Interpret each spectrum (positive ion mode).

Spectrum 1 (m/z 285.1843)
107.049 286 C7H7O+; 115.052 777 C9H7+; 117.068 542 C9H9+; 128.060 211 C10H8+•; 129.069 504 C10H9+; 130.073 260; 131.048 422 C9H7O+; 131.085 341 C10H11+; 141.068 326 C11H9+; 144.055 677 C10H8O+•; 145.063 1000 C10H9O+; 149.058 288 C9H9O2+; 155.059 619; 157.063 569 C11H9O+; 158.073 673 C11H10O+•; 159.078 450; 201.052 357; 285.185 581 C19H25O2+ (precursor)
Identity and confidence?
The ion is C19H25O2+. Estimated probability 1.00. RT = 7.8 min

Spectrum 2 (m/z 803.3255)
83.049 248 C5H7O+; 84.052 14; 249.112 14; 291.122 1000 C16H19O5+; 292.125 181; 293.129 26; 313.104 398; 314.107 71; 331.115 42; 413.157 615; 414.160 147; 415.164 25
Which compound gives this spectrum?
The ion is C42H52NaO14+. Class: Benzodioxoles. Estimated probability 0.91. RT = 7.5 min

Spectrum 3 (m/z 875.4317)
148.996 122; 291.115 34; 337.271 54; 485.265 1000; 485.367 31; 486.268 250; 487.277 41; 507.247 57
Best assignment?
Not annotated. RT = 7.6 min

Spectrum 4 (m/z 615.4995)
95.085 93 C7H11+; 109.100 89 C8H13+; 121.101 100 C9H13+; 123.115 82 C9H15+; 135.116 118 C10H15+; 137.131 77 C10H17+; 149.134 100; 161.131 87 C12H17+; 261.222 228; 262.223 81; 335.258 341 C21H35O3+; 336.260 111; 337.274 382 C21H37O3+; 338.274 94; 523.452 80; 597.487 264 C39H65O4+ loss of H2O; 598.494 132 C39H66O4+•; 615.500 1000 C39H67O5+ (precursor)
What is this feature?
Likely formula C39H66O5 ([M+H]+, ion C39H67O5+). Class: Glycerolipids. Estimated probability 0.97. RT = 9.9 min

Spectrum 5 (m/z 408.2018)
83.049 1000 C5H7O+; 84.052 45; 133.066 122; 134.071 37; 191.070 177 C11H11O3+; 192.073 36; 209.080 81 C11H13O4+; 249.115 40; 291.123 387 C16H19O5+; 292.132 44 C19H18NO2+; 313.100 40
Best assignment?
Likely formula C21H26O7 ([M+NH4]+, ion C21H30NO7+). Estimated probability 0.99. RT = 7.5 min.
Possible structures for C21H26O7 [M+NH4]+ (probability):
CC=C(C)C(=O)OC(C)C(OC(=O)C(C)=CC)c1cc(OC)c2c(c1)OCO2 (0.34)
something else (0.66)

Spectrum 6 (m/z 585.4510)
95.085 112 C7H11+; 109.101 130 C8H13+; 121.099 160; 123.116 114 C9H15+; 133.101 147 C10H13+; 135.115 216 C10H15+; 145.100 109 C11H13+; 147.116 177 C11H15+; 149.132 137 C11H17+; 159.115 98; 161.132 109 C12H17+; 215.179 102 C16H23+; 261.220 154 C18H29O+; 307.226 212 C19H31O3+; 335.257 256 C21H35O3+; 493.403 105 C34H53O2+ loss of C3H8O3; 567.439 212 C37H59O4+ loss of H2O; 585.452 1000 C37H61O5+ (precursor)
Identity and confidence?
The ion is C37H61O5+. Class: Glycerolipids. Estimated probability 1.00. RT = 9.7 min

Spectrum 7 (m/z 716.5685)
109.100 80 C8H13+; 239.236 81 C16H31O+; 256.261 109 C16H34NO+; 262.253 208 C18H32N+; 263.240 98; 280.261 377 C18H34NO+; 298.275 316; 299.275 83; 316.283 150 C18H38NO3+; 518.495 163; 536.503 1000 C34H66NO3+; 537.508 420; 554.515 543 C34H68NO4+; 555.518 200; 573.479 79; 575.504 510 C37H67O4+; 576.507 260 C37H68O4+•; 577.515 79 C37H69O4+
Best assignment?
Likely formula C40H77NO9 ([M+H]+, ion C40H78NO9+). Class: Fatty Acyls. Estimated probability 0.98. RT = 9.8 min

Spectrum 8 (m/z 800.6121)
184.068 46; 263.239 45; 306.281 70; 397.370 53; 659.598 1000 C43H79O4+; 660.601 425; 661.609 128 C43H81O4+
What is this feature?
Fragments are those of a phosphatidylethanolamine. Mass fits PE 40:2, C45H86NO8P, as [M+H]+. RT = 9.5 min

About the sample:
Source given for the study: food metagenome
Instrument: maXis
Method: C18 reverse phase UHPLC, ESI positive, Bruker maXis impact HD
Food category: food_source_plant
Material: Carrots_raw
Extract: ethanol-water (19:1)
Setting: solid material, frozen
Project: GFOP - Food - Beverage - Data set 1
